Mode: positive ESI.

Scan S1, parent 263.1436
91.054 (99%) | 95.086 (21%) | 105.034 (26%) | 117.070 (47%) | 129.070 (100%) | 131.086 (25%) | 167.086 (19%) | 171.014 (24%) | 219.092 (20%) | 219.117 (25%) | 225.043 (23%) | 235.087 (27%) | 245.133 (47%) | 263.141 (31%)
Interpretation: Ion formula C19H19O+; adduct and structure open. Elutes at 311 s.
Annotated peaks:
  91.054 C7H7+
  95.086 C7H11+
  105.034 C7H5O+
  117.070 C9H9+
  129.070 C10H9+
  131.086 C10H11+
  167.086 C13H11+
  219.117 C17H15+
  245.133 C19H17+
  263.141 C19H19O+ precursor

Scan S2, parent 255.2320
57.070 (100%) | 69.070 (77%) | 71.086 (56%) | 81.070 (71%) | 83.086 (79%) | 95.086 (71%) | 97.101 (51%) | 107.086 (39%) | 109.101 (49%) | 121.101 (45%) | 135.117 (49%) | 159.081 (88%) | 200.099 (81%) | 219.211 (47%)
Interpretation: Ion formula C16H31O2+; adduct and structure open. Likely class: Fatty Acyls. Elutes at 312 s.
Annotated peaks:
  57.070 C4H9+
  69.070 C5H9+
  71.086 C5H11+
  81.070 C6H9+
  83.086 C6H11+
  95.086 C7H11+
  97.101 C7H13+
  107.086 C8H11+
  109.101 C8H13+
  121.101 C9H13+
  135.117 C10H15+
  219.211 C16H27+

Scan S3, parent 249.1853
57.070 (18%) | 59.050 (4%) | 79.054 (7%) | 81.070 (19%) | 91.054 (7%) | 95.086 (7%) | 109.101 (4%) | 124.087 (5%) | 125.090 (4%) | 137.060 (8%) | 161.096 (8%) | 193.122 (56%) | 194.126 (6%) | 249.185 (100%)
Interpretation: Likely formula C16H24O2 ([M+H]+, ion C16H25O2+). Elutes at 316 s.
Candidates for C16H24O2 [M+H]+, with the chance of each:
  0.35 3',5'-Bis(tert-butyl)-4'-hydroxyacetophenone, CC(=O)c1cc(C(C)(C)C)c(O)c(C(C)(C)C)c1
  0.65 none of these
Annotated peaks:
  57.070 C4H9+
  59.050 C3H7O+
  79.054 C6H7+
  81.070 C6H9+
  91.054 C7H7+
  95.086 C7H11+
  109.101 C8H13+
  137.060 C8H9O2+
  161.096 C11H13O+
  193.122 C12H17O2+
  249.185 C16H25O2+ precursor

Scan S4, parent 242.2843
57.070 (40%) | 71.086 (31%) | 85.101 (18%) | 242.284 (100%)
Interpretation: Ion formula C16H36N+; adduct and structure open. Likely class: Organonitrogen compounds. Elutes at 316 s.
Annotated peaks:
  57.070 C4H9+
  71.086 C5H11+
  85.101 C6H13+
  242.284 C16H36N+ precursor

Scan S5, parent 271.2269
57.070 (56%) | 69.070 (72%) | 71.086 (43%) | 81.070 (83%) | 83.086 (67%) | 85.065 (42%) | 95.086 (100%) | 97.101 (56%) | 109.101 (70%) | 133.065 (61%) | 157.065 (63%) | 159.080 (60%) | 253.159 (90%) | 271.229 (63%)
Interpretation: Ion formula C16H31O3+; adduct and structure open. Elutes at 316 s.
Annotated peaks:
  57.070 C4H9+
  69.070 C5H9+
  71.086 C5H11+
  81.070 C6H9+
  83.086 C6H11+
  85.065 C5H9O+
  95.086 C7H11+
  97.101 C7H13+
  109.101 C8H13+
  271.229 C16H31O3+ precursor

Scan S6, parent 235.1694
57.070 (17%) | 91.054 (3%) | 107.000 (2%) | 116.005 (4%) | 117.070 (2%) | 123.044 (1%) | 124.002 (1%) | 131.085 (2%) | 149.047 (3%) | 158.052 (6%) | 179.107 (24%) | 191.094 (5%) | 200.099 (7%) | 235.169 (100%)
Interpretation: Ion formula C15H23O2+; adduct and structure open. Elutes at 317 s.
Candidates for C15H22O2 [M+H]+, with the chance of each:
  0.16 Petasol, C=C(C)C1CC2(C)C(=CC1=O)CCC(O)C2C
  0.16 3,5-Ditert-butyl-4-hydroxybenzaldehyde, CC(C)(C)c1cc(C=O)cc(C(C)(C)C)c1O
  0.04 3,5-Di-tert-butylsalicylaldehyde, CC(C)(C)c1cc(C=O)c(O)c(C(C)(C)C)c1
  0.64 none of these
Annotated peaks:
  57.070 C4H9+
  91.054 C7H7+
  117.070 C9H9+
  123.044 C7H7O2+
  131.085 C10H11+
  179.107 C11H15O2+
  235.169 C15H23O2+ precursor

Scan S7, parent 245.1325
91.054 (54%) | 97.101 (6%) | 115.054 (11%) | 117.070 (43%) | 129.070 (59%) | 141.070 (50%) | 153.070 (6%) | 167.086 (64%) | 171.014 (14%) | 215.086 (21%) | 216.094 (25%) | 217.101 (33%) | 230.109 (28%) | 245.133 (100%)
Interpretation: Ion formula C19H17+; adduct and structure open. Elutes at 318 s.
Annotated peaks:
  91.054 C7H7+
  115.054 C9H7+
  117.070 C9H9+
  129.070 C10H9+
  141.070 C11H9+
  153.070 C12H9+
  167.086 C13H11+
  215.086 C17H11+
  216.094 C17H12+•
  217.101 C17H13+
  230.109 C18H14+•
  245.133 C19H17+ precursor

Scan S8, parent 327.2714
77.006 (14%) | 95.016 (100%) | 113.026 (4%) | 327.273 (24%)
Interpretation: Unassigned. Elutes at 319 s.

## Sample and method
Organism or sample type: Homo sapiens
Instrument: Q Exactive
Preparation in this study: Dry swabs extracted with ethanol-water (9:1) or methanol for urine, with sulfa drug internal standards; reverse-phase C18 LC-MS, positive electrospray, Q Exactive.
Material: standard mix of compounds
Method: C18 positive ESI, Q Exactive
Run type: standard
Project: Amerindians UrbanizationGradient
Accession: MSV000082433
